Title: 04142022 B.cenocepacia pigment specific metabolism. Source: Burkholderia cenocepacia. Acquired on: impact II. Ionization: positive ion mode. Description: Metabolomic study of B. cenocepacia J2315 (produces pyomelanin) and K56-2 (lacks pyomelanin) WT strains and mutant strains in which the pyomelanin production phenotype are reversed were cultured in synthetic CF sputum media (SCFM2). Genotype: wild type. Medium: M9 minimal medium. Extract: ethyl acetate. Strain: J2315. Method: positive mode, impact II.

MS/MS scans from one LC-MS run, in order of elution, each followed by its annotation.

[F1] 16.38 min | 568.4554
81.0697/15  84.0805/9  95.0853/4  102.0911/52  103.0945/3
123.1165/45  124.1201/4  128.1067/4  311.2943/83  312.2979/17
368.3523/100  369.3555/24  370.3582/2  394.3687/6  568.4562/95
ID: Ion C33H62NO6+, likely [M+H]+ of C33H61NO6; structure open. Likely class: Fatty Acyls.
Ranked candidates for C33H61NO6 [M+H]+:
  CCCCCCCCCCCCCCCCCC(=O)OCCN1C(C)(C)CC(OC(=O)CCC(=O)O)CC1(C)C (in silico), p=0.22
  none of these, p=0.78

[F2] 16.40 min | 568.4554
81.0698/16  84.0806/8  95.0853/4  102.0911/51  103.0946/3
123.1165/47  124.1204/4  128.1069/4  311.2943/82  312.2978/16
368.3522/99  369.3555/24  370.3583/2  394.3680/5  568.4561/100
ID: Ion C33H62NO6+, likely [M+H]+ of C33H61NO6; structure open. Likely class: Fatty Acyls.
Ranked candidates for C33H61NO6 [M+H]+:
  CCCCCCCCCCCCCCCCCC(=O)OCCN1C(C)(C)CC(OC(=O)CCC(=O)O)CC1(C)C (in silico), p=0.22
  none of these, p=0.78

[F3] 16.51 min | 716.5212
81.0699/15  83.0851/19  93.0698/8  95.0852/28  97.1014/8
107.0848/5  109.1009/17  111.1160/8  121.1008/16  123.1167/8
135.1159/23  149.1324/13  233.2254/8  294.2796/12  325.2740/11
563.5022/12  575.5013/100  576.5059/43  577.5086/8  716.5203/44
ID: phosphatidylethanolamine; PE 34:2; C39H74NO8P; [M+H]+. Only the total of carbons and double bonds is known.

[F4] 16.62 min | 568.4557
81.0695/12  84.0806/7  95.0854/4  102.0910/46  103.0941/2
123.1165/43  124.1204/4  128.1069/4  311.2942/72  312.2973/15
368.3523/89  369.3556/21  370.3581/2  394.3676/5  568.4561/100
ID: Ion C33H62NO6+, likely [M+H]+ of C33H61NO6; structure open. Likely class: Fatty Acyls.
Ranked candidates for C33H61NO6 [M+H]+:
  CCCCCCCCCCCCCCCCCC(=O)OCCN1C(C)(C)CC(OC(=O)CCC(=O)O)CC1(C)C (in silico), p=0.22
  none of these, p=0.78

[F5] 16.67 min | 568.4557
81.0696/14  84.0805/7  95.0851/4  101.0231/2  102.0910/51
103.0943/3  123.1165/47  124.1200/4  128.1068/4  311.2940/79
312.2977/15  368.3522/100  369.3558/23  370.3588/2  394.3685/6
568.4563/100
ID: Ion C33H62NO6+, likely [M+H]+ of C33H61NO6; structure open. Likely class: Fatty Acyls.
Ranked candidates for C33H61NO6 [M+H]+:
  CCCCCCCCCCCCCCCCCC(=O)OCCN1C(C)(C)CC(OC(=O)CCC(=O)O)CC1(C)C (in silico), p=0.22
  none of these, p=0.78

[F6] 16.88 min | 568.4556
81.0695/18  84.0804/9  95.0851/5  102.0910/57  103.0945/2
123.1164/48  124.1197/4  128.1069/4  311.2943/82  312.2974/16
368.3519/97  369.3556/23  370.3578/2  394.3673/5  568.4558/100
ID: Ion C33H62NO6+, likely [M+H]+ of C33H61NO6; structure open. Likely class: Fatty Acyls.
Ranked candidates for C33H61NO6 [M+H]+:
  CCCCCCCCCCCCCCCCCC(=O)OCCN1C(C)(C)CC(OC(=O)CCC(=O)O)CC1(C)C (in silico), p=0.22
  none of these, p=0.78

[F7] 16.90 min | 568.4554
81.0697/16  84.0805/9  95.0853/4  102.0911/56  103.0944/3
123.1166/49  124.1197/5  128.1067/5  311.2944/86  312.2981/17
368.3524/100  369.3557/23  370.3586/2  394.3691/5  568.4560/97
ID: Ion C33H62NO6+, likely [M+H]+ of C33H61NO6; structure open. Likely class: Fatty Acyls.
Ranked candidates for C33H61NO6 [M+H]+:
  CCCCCCCCCCCCCCCCCC(=O)OCCN1C(C)(C)CC(OC(=O)CCC(=O)O)CC1(C)C (in silico), p=0.22
  none of these, p=0.78

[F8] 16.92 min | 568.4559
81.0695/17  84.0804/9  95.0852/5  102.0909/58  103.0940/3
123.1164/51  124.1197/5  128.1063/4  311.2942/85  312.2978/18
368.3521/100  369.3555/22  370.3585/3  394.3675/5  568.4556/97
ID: Ion C33H62NO6+, likely [M+H]+ of C33H61NO6; structure open. Likely class: Fatty Acyls.
Ranked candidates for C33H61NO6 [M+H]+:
  CCCCCCCCCCCCCCCCCC(=O)OCCN1C(C)(C)CC(OC(=O)CCC(=O)O)CC1(C)C (in silico), p=0.22
  none of these, p=0.78

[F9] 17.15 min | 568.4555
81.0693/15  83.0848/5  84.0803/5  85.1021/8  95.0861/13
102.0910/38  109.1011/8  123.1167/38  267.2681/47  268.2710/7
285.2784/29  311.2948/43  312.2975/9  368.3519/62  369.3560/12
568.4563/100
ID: Ion C33H62NO6+, likely [M+H]+ of C33H61NO6; structure open. Likely class: Fatty Acyls.
Ranked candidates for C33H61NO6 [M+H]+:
  CCCCCCCCCCCCCCCCCC(=O)OCCN1C(C)(C)CC(OC(=O)CCC(=O)O)CC1(C)C (in silico), p=0.22
  none of these, p=0.78

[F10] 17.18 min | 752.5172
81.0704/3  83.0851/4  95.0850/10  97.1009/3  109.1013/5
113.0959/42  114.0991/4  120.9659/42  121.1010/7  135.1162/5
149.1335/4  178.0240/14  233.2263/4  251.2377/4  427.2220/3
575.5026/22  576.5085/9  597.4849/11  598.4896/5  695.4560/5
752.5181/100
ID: Ion C40H76NNaO8P+, likely [M+Na]+ of C40H76NO8P; structure open. Likely class: Glycerophospholipids.
Ranked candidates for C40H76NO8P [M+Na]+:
  CCCCCCCC=CCCCCCCCC(=O)OCC(COP(=O)(O)OCCNC)OC(=O)CCCCCCCC=CCCCCCCC (in silico), p=0.12
  PE-NMe(18:1(9Z)/16:1(9Z)), CCCCCCC=CCCCCCCCC(=O)OC(COC(=O)CCCCCCCC=CCCCCCCCC)COP(=O)(O)OCCNC, p=0.09
  PE-NMe(16:1(9Z)/18:1(11Z)), CCCCCCC=CCCCCCCCCCC(=O)OC(COC(=O)CCCCCCCC=CCCCCCC)COP(=O)(O)OCCNC, p=0.07
  none of these, p=0.72

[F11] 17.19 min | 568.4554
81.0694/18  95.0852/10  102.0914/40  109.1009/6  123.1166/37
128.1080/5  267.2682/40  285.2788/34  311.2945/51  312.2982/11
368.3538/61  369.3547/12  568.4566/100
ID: Ion C33H62NO6+, likely [M+H]+ of C33H61NO6; structure open. Likely class: Fatty Acyls.
Ranked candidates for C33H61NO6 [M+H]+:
  CCCCCCCCCCCCCCCCCC(=O)OCCN1C(C)(C)CC(OC(=O)CCC(=O)O)CC1(C)C (in silico), p=0.22
  none of these, p=0.78

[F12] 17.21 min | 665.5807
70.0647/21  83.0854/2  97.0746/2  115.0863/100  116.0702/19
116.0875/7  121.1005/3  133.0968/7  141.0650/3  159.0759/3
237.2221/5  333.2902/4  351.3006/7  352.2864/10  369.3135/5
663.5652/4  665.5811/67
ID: Ion C40H77N2O5+, likely [M+H]+ of C40H76N2O5; structure open. Likely class: Carboxylic acids and derivatives.
Ranked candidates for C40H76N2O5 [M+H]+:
  CCCCCCCCCCCCCC(CC(=O)NC(CCCN)C(=O)O)OC(=O)CCCCCCCCCC1CC1CCCCCC, p=0.47
  CCCCCCCCCC=CCCCCCCCC(=O)OC(CCCCCCCC)CCCCCCC(=O)NC(CCCN)C(=O)O, p=0.12
  CCCCCCC=CCCCCCCCC(=O)OC(CCCCCCCCCC)CCCCCCCC(=O)NC(CCCN)C(=O)O, p=0.03
  none of these, p=0.38

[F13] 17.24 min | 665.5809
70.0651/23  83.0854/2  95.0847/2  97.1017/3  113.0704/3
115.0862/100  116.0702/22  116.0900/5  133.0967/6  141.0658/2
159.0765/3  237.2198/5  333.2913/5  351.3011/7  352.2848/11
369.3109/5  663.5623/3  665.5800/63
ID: Ion C40H77N2O5+, likely [M+H]+ of C40H76N2O5; structure open. Likely class: Carboxylic acids and derivatives.
Ranked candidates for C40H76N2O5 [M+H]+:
  CCCCCCCCCCCCCC(CC(=O)NC(CCCN)C(=O)O)OC(=O)CCCCCCCCCC1CC1CCCCCC, p=0.47
  CCCCCCCCCC=CCCCCCCCC(=O)OC(CCCCCCCC)CCCCCCC(=O)NC(CCCN)C(=O)O, p=0.12
  CCCCCCC=CCCCCCCCC(=O)OC(CCCCCCCCCC)CCCCCCCC(=O)NC(CCCN)C(=O)O, p=0.03
  none of these, p=0.38

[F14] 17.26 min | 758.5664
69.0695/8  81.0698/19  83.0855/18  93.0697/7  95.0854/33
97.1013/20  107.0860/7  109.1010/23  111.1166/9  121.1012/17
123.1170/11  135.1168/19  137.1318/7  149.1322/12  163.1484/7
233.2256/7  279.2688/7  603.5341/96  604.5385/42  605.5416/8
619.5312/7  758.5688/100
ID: Ion formula probably C42H81NO8P+.

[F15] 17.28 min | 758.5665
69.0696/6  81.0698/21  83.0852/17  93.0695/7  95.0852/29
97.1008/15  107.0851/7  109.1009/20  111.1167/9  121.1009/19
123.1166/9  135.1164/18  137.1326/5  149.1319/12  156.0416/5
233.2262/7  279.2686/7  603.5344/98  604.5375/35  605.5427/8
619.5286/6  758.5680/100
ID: Ion formula probably C42H81NO8P+.

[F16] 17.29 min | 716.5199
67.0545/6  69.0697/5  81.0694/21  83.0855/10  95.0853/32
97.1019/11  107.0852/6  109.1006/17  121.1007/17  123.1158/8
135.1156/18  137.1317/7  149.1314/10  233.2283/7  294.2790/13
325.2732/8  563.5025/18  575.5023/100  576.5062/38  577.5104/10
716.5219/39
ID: phosphatidylethanolamine; PE 34:2; C39H74NO8P; [M+H]+.

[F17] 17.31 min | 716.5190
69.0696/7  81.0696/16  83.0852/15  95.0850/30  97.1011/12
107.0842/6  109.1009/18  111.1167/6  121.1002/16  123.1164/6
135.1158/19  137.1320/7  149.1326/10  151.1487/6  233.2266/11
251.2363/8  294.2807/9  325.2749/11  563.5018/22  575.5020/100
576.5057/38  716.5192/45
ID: phosphatidylethanolamine; PE 34:2; C39H74NO8P; [M+H]+.

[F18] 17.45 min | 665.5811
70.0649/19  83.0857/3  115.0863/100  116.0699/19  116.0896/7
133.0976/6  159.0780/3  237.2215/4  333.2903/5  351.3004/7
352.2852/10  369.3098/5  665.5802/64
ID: Ion C40H77N2O5+, likely [M+H]+ of C40H76N2O5; structure open. Likely class: Carboxylic acids and derivatives.
Ranked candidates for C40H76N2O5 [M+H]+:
  CCCCCCCCCCCCCC(CC(=O)NC(CCCN)C(=O)O)OC(=O)CCCCCCCCCC1CC1CCCCCC, p=0.47
  CCCCCCCCCC=CCCCCCCCC(=O)OC(CCCCCCCC)CCCCCCC(=O)NC(CCCN)C(=O)O, p=0.12
  CCCCCCC=CCCCCCCCC(=O)OC(CCCCCCCCCC)CCCCCCCC(=O)NC(CCCN)C(=O)O, p=0.03
  none of these, p=0.38

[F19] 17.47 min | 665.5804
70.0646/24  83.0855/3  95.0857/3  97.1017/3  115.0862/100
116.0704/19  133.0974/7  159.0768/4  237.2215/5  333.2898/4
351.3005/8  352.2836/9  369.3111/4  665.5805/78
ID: Ion C40H77N2O5+, likely [M+H]+ of C40H76N2O5; structure open. Likely class: Carboxylic acids and derivatives.
Ranked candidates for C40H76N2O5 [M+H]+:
  CCCCCCCCCCCCCC(CC(=O)NC(CCCN)C(=O)O)OC(=O)CCCCCCCCCC1CC1CCCCCC, p=0.47
  CCCCCCCCCC=CCCCCCCCC(=O)OC(CCCCCCCC)CCCCCCC(=O)NC(CCCN)C(=O)O, p=0.12
  CCCCCCC=CCCCCCCCC(=O)OC(CCCCCCCCCC)CCCCCCCC(=O)NC(CCCN)C(=O)O, p=0.03
  none of these, p=0.38

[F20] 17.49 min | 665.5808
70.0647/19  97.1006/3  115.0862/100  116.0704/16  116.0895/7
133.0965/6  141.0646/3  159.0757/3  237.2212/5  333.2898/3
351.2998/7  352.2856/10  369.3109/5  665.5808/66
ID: Ion C40H77N2O5+, likely [M+H]+ of C40H76N2O5; structure open. Likely class: Carboxylic acids and derivatives.
Ranked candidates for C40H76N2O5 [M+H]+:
  CCCCCCCCCCCCCC(CC(=O)NC(CCCN)C(=O)O)OC(=O)CCCCCCCCCC1CC1CCCCCC, p=0.47
  CCCCCCCCCC=CCCCCCCCC(=O)OC(CCCCCCCC)CCCCCCC(=O)NC(CCCN)C(=O)O, p=0.12
  CCCCCCC=CCCCCCCCC(=O)OC(CCCCCCCCCC)CCCCCCCC(=O)NC(CCCN)C(=O)O, p=0.03
  none of these, p=0.38

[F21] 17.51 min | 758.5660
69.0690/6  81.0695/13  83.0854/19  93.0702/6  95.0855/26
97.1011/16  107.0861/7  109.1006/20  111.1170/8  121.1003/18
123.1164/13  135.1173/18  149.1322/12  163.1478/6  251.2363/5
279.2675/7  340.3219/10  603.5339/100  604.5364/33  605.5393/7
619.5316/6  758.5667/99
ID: Ion formula C42H81NO8P+; adduct and structure open. Likely class: Glycerophospholipids.

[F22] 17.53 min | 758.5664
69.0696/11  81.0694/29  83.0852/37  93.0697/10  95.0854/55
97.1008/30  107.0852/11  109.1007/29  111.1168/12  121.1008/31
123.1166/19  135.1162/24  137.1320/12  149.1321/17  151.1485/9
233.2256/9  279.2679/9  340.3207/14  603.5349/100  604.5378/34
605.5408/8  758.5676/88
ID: Ion formula probably C42H81NO8P+.

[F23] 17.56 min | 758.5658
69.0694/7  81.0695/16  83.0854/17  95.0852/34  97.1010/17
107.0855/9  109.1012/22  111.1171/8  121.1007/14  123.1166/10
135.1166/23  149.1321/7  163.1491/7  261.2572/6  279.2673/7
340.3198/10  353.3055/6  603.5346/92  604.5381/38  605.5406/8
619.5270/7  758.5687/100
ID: Ion formula probably C42H81NO8P+.

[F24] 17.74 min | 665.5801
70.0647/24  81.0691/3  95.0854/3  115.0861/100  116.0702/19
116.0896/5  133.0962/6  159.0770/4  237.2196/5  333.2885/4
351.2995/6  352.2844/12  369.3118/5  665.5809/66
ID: Ion C40H77N2O5+, likely [M+H]+ of C40H76N2O5; structure open. Likely class: Carboxylic acids and derivatives.
Ranked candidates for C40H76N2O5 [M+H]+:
  CCCCCCCCCCCCCC(CC(=O)NC(CCCN)C(=O)O)OC(=O)CCCCCCCCCC1CC1CCCCCC, p=0.47
  CCCCCCCCCC=CCCCCCCCC(=O)OC(CCCCCCCC)CCCCCCC(=O)NC(CCCN)C(=O)O, p=0.12
  CCCCCCC=CCCCCCCCC(=O)OC(CCCCCCCCCC)CCCCCCCC(=O)NC(CCCN)C(=O)O, p=0.03
  none of these, p=0.38

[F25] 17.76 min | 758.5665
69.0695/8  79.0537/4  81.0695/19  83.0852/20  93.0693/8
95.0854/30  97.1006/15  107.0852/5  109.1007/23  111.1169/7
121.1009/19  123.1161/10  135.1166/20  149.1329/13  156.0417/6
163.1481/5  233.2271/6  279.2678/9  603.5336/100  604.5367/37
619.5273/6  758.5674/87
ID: Ion formula C42H81NO8P+; adduct and structure open. Likely class: Glycerophospholipids.
